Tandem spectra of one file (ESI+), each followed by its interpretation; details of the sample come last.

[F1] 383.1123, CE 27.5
low abundance (<10%) at m/z 350.0785 [C20H14O6+•], 337.1071 [C20H17O5+ (loss of CH2O2)], 327.0853, 325.0708 [C18H13O6+ (loss of C3H6O)], 189.1635, 322.0832 [C19H14O5+•], 81.0706 [C6H9+], 311.0543 [C17H11O6+ (loss of C4H8O)], 95.0861 [C7H11+], 309.0751 [C18H13O5+ (loss of C3H6O2)].
less abundant (10-30%) at m/z 298.0470 [C16H10O6+•], 365.1016 [C21H17O6+ (loss of H2O)].
abundant (>30%) at m/z 383.1120 [C21H19O7+ (precursor)], 313.0703 [C17H13O6+ (loss of C4H6O)].
Call: Composition C21H19O7+; not identified further. Estimated probability 0.99.

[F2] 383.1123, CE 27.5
low abundance (<10%) at m/z 350.0783 [C20H14O6+•], 257.0443 [C14H9O5+], 109.1015, 241.0494 [C14H9O4+].
less abundant (10-30%) at m/z 339.0859 [C19H15O6+ (loss of C2H4O)], 298.0468 [C16H10O6+•], 229.0492 [C13H9O4+], 283.0597 [C16H11O5+], 67.0550 [C5H7+], 285.0392 [C15H9O6+ (loss of C6H10O)].
abundant (>30%) at m/z 383.1121 [C21H19O7+ (precursor)], 297.0392 [C16H9O6+ (loss of C5H10O)], 313.0703 [C17H13O6+ (loss of C4H6O)], 365.1016 [C21H17O6+ (loss of H2O)].
Call: Composition C21H19O7+; not identified further. Estimated probability 0.99.

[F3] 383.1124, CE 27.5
low abundance (<10%) at m/z 149.0233 [C8H5O3+], 295.0601 [C17H11O5+ (loss of C4H8O2)], 368.0882 [C20H16O7+•], 336.0627 [C19H12O6+•], 332.0674 [C20H12O5+•].
less abundant (10-30%) at m/z 347.0912 [C21H15O5+ (loss of 2 H2O)], 365.1014 [C21H17O6+ (loss of H2O)], 197.0445 [C9H9O5+], 179.0338 [C9H7O4+], 353.0650 [C19H13O7+ (loss of C2H6)], 325.0703 [C18H13O6+ (loss of C3H6O)], 355.1176 [C20H19O6+ (loss of CO)].
abundant (>30%) at m/z 383.1120 [C21H19O7+ (precursor)], 313.0704 [C17H13O6+ (loss of C4H6O)].
Call: Composition C21H19O7+; not identified further. Estimated probability 1.00.

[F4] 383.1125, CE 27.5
low abundance (<10%) at m/z 121.0286 [C7H5O2+], 304.0732, 249.0748.
less abundant (10-30%) at m/z 355.1174 [C20H19O6+ (loss of CO)], 295.0603 [C17H11O5+ (loss of C4H8O2)], 149.0233 [C8H5O3+], 332.0675 [C20H12O5+•], 337.1067 [C20H17O5+ (loss of CH2O2)].
abundant (>30%) at m/z 313.0704 [C17H13O6+ (loss of C4H6O)], 383.1111 [C21H19O7+ (precursor)], 347.0911 [C21H15O5+ (loss of 2 H2O)], 365.1017 [C21H17O6+ (loss of H2O)], 179.0339 [C9H7O4+], 197.0444 [C9H9O5+].
Call: Composition C21H19O7+; not identified further. Estimated probability 1.00.

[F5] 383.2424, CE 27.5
abundant (>30%) at m/z 81.0705 [C6H9+], 291.1952 [C18H27O3+ (loss of C3H8O3)], 79.0549 [C6H7+], 67.0550 [C5H7+], 383.2414 [C21H35O6+ (precursor)], 81.0342 [C5H5O+], 93.0704 [C7H9+], 95.0860 [C7H11+], 55.0551 [C4H7+], 211.1327 [C12H19O3+], 193.1224 [C12H17O2+], 91.0547 [C7H7+], 119.0857 [C9H11+], 123.0806 [C8H11O+].
Call: Composition C21H35O6+; not identified further. Estimated probability 1.00.

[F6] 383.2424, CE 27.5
abundant (>30%) at m/z 81.0705 [C6H9+], 291.1952 [C18H27O3+ (loss of C3H8O3)], 79.0549 [C6H7+], 67.0550 [C5H7+], 383.2414 [C21H35O6+ (precursor)], 81.0342 [C5H5O+], 93.0704 [C7H9+], 95.0860 [C7H11+], 55.0551 [C4H7+], 211.1327 [C12H19O3+], 193.1224 [C12H17O2+], 91.0547 [C7H7+], 119.0857 [C9H11+], 123.0806 [C8H11O+].
Call: Composition C21H35O6+; not identified further. Estimated probability 1.00.

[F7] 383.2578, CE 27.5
abundant (>30%) at m/z 383.2574 [C25H35O3+ (precursor)], 93.0704 [C7H9+], 105.0702 [C8H9+], 221.1534 [C14H21O2+], 119.0857 [C9H11+], 91.0547 [C7H7+], 107.0857 [C8H11+], 121.1013 [C9H13+], 95.0860 [C7H11+], 145.1012 [C11H13+], 157.1011 [C12H13+], 81.0705 [C6H9+], 67.0550 [C5H7+], 151.0753 [C9H11O2+].
Call: Likely formula C25H34O3 ([M+H]+, ion C25H35O3+). Likely class: Prenol lipids. Estimated probability 0.74.
Possible structures for C25H34O3 [M+H]+ (probability): 5,6-epoxy-3-hydroxy-5,6-dihydro-12'-apo-beta-caroten-12'-al, CC(C=O)=CC=CC=C(C)C=CC=C(C)C=CC12OC1(C)CC(O)CC2(C)C 0.25; CC(C=O)=CC=CC=C(C)C=CC=C(C)C=C=C1C(C)(C)CC(O)CC1(C)O 0.04; CC(C=CC=C(C)C=CC1=C(C)C(=O)C(O)CC1(C)C)=CC=CC=C(C)CO (in silico) 0.03; not listed 0.68

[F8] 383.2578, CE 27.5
abundant (>30%) at m/z 221.1535 [C14H21O2+], 383.2578 [C25H35O3+ (precursor)], 93.0704 [C7H9+], 105.0702 [C8H9+], 119.0857 [C9H11+], 121.1013 [C9H13+], 107.0859 [C8H11+], 165.0910 [C10H13O2+], 95.0859 [C7H11+], 157.1012 [C12H13+], 151.0754 [C9H11O2+], 91.0547 [C7H7+], 145.1012 [C11H13+], 81.0705 [C6H9+].
Call: Likely formula C25H34O3 ([M+H]+, ion C25H35O3+). Estimated probability 0.74.
Possible structures for C25H34O3 [M+H]+ (probability): 5,6-epoxy-3-hydroxy-5,6-dihydro-12'-apo-beta-caroten-12'-al, CC(C=O)=CC=CC=C(C)C=CC=C(C)C=CC12OC1(C)CC(O)CC2(C)C 0.25; CC(C=O)=CC=CC=C(C)C=CC=C(C)C=C=C1C(C)(C)CC(O)CC1(C)O 0.04; CC(C=CC=C(C)C=CC1=C(C)C(=O)C(O)CC1(C)C)=CC=CC=C(C)CO (in silico) 0.03; not listed 0.68

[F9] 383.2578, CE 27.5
abundant (>30%) at m/z 93.0704 [C7H9+], 221.1533 [C14H21O2+], 383.2575 [C25H35O3+ (precursor)], 105.0702 [C8H9+], 95.0860 [C7H11+], 119.0857 [C9H11+], 121.1014 [C9H13+], 107.0858 [C8H11+], 91.0547 [C7H7+], 81.0705 [C6H9+], 67.0550 [C5H7+], 165.0910 [C10H13O2+], 121.0649 [C8H9O+], 157.1015 [C12H13+].
Call: Likely formula C25H34O3 ([M+H]+, ion C25H35O3+). Likely class: Prenol lipids. Estimated probability 0.74.
Possible structures for C25H34O3 [M+H]+ (probability): 5,6-epoxy-3-hydroxy-5,6-dihydro-12'-apo-beta-caroten-12'-al, CC(C=O)=CC=CC=C(C)C=CC=C(C)C=CC12OC1(C)CC(O)CC2(C)C 0.25; CC(C=O)=CC=CC=C(C)C=CC=C(C)C=C=C1C(C)(C)CC(O)CC1(C)O 0.04; CC(C=CC=C(C)C=CC1=C(C)C(=O)C(O)CC1(C)C)=CC=CC=C(C)CO (in silico) 0.03; not listed 0.68

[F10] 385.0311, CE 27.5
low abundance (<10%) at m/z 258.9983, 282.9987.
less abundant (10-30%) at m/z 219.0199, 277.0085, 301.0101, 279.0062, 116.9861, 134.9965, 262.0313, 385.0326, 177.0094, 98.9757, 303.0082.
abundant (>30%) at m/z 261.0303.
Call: No annotation.

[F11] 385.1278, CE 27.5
low abundance (<10%) at m/z 177.0180 [C9H5O4+], 81.0341 [C5H5O+], 312.0578, 294.0484, 83.0496.
less abundant (10-30%) at m/z 109.0287 [C6H5O2+].
abundant (>30%) at m/z 311.0547 [C17H11O6+ (loss of C4H10O)], 293.0443, 367.1175 [C21H19O6+ (loss of H2O)], 195.0288 [C9H7O5+].
Call: Composition C21H21O7+; not identified further. Estimated probability 0.96.

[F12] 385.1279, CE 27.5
low abundance (<10%) at m/z 325.0705 [C18H13O6+ (loss of C3H8O)], 352.0935, 337.0703 [C19H13O6+ (loss of C2H8O)], 270.0520, 309.0755 [C18H13O5+ (loss of C3H8O2)], 314.0734, 241.0492, 134.0363.
less abundant (10-30%) at m/z 298.0469 [C16H10O6+•], 367.1172 [C21H19O6+ (loss of H2O)].
abundant (>30%) at m/z 385.1279 [C21H21O7+ (precursor)], 313.0703 [C17H13O6+ (loss of C4H8O)].
Call: Likely formula C21H20O7 ([M+H]+, ion C21H21O7+). Estimated probability 0.96.

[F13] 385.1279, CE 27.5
low abundance (<10%) at m/z 368.1207, 309.0750 [C18H13O5+ (loss of C3H8O2)], 385.1269 [C21H21O7+ (precursor)], 325.0704 [C18H13O6+ (loss of C3H8O)], 334.0839.
less abundant (10-30%) at m/z 313.0704 [C17H13O6+ (loss of C4H8O)], 352.0938 [C20H16O6+•], 298.0472 [C16H10O6+•], 337.0706 [C19H13O6+ (loss of C2H8O)].
abundant (>30%) at m/z 367.1174 [C21H19O6+ (loss of H2O)].
Call: Likely formula C21H20O7 ([M+H]+, ion C21H21O7+). Likely class: Isoflavonoids. Estimated probability 0.98.

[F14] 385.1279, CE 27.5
low abundance (<10%) at m/z 95.0860 [C7H11+], 85.0654 [C5H9O+], 259.0965 [C15H15O4+], 295.0600 [C17H11O5+ (loss of C4H10O2)], 161.0598 [C10H9O2+], 139.0388 [C7H7O3+], 189.0911 [C12H13O2+], 265.0697, 81.0705 [C6H9+].
less abundant (10-30%) at m/z 325.1068 [C19H17O5+ (loss of C2H4O2)], 171.0287 [C7H7O5+], 367.1175 [C21H19O6+ (loss of H2O)], 385.1274 [C21H21O7+ (precursor)].
abundant (>30%) at m/z 153.0181 [C7H5O4+].
Call: Composition C21H21O7+; not identified further. Estimated probability 1.00.

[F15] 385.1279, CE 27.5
low abundance (<10%) at m/z 121.0286 [C7H5O2+], 233.0804 [C13H13O4+], 355.1182 [C20H19O6+ (loss of CH2O)], 283.0602 [C16H11O5+], 167.0341 [C8H7O4+], 265.0485, 349.1079 [C21H17O5+ (loss of 2 H2O)].
less abundant (10-30%) at m/z 295.0599 [C17H11O5+ (loss of C4H10O2)], 149.0234 [C8H5O3+].
abundant (>30%) at m/z 313.0704 [C17H13O6+ (loss of C4H8O)], 385.1280 [C21H21O7+ (precursor)], 367.1175 [C21H19O6+ (loss of H2O)], 197.0445 [C9H9O5+], 179.0339 [C9H7O4+].
Call: Composition C21H21O7+; not identified further. Estimated probability 1.00.

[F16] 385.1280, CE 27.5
low abundance (<10%) at m/z 161.0597 [C10H9O2+], 189.0910 [C12H13O2+], 295.0600 [C17H11O5+ (loss of C4H10O2)], 385.1281 [C21H21O7+ (precursor)], 367.1169 [C21H19O6+ (loss of H2O)], 217.0858, 167.0704, 67.0186, 68.9979.
less abundant (10-30%) at m/z 325.1068 [C19H17O5+ (loss of C2H4O2)], 171.0288 [C7H7O5+], 139.0389 [C7H7O3+], 259.0962 [C15H15O4+].
abundant (>30%) at m/z 153.0181 [C7H5O4+].
Call: Composition C21H21O7+; not identified further. Estimated probability 1.00.

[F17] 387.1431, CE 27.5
low abundance (<10%) at m/z 191.0700 [C11H11O3+], 151.0388 [C8H7O3+], 122.0363, 173.0597, 163.0755.
less abundant (10-30%) at m/z 181.0494 [C9H9O4+], 167.0702 [C9H11O3+], 357.1329 [C20H21O6+ (loss of CH2O)].
abundant (>30%) at m/z 137.0596 [C8H9O2+], 387.1441 [C21H23O7+ (precursor)].
Call: Composition C21H23O7+; not identified further. Estimated probability 1.00.

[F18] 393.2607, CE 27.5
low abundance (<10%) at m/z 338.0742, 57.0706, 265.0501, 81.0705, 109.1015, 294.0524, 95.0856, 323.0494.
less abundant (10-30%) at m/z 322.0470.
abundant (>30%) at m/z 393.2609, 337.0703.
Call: No annotation.

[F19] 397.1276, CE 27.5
low abundance (<10%) at m/z 337.0703 [C19H13O6+ (loss of C3H8O)], 364.0941, 349.0692, 309.0762 [C18H13O5+ (loss of C4H8O2)], 351.0862 [C20H15O6+ (loss of C2H6O)], 350.0799, 363.0867 [C21H15O6+ (loss of CH6O)], 137.0234 [C7H5O3+], 380.1190.
less abundant (10-30%) at m/z 325.0702 [C18H13O6+ (loss of C4H8O)], 361.1065 [C22H17O5+ (loss of 2 H2O)].
abundant (>30%) at m/z 397.1278 [C22H21O7+ (precursor)], 379.1172 [C22H19O6+ (loss of H2O)].
Call: Likely formula C22H20O7 ([M+H]+, ion C22H21O7+). Likely class: Isoflavonoids. Estimated probability 0.95.

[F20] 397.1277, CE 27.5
low abundance (<10%) at m/z 361.1071 [C22H17O5+ (loss of 2 H2O)], 337.0712 [C19H13O6+ (loss of C3H8O)], 363.0862 [C21H15O6+ (loss of CH6O)], 380.1217, 227.0702, 309.0759, 349.0717.
less abundant (10-30%) at m/z 325.0706 [C18H13O6+ (loss of C4H8O)].
abundant (>30%) at m/z 379.1174 [C22H19O6+ (loss of H2O)], 397.1280 [C22H21O7+ (precursor)].
Call: Likely formula C22H20O7 ([M+H]+, ion C22H21O7+). Likely class: Isoflavonoids. Estimated probability 0.94.

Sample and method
Species named by the depositors: Ormosia hosiei
Mass spectrometer: Q Exactive
Data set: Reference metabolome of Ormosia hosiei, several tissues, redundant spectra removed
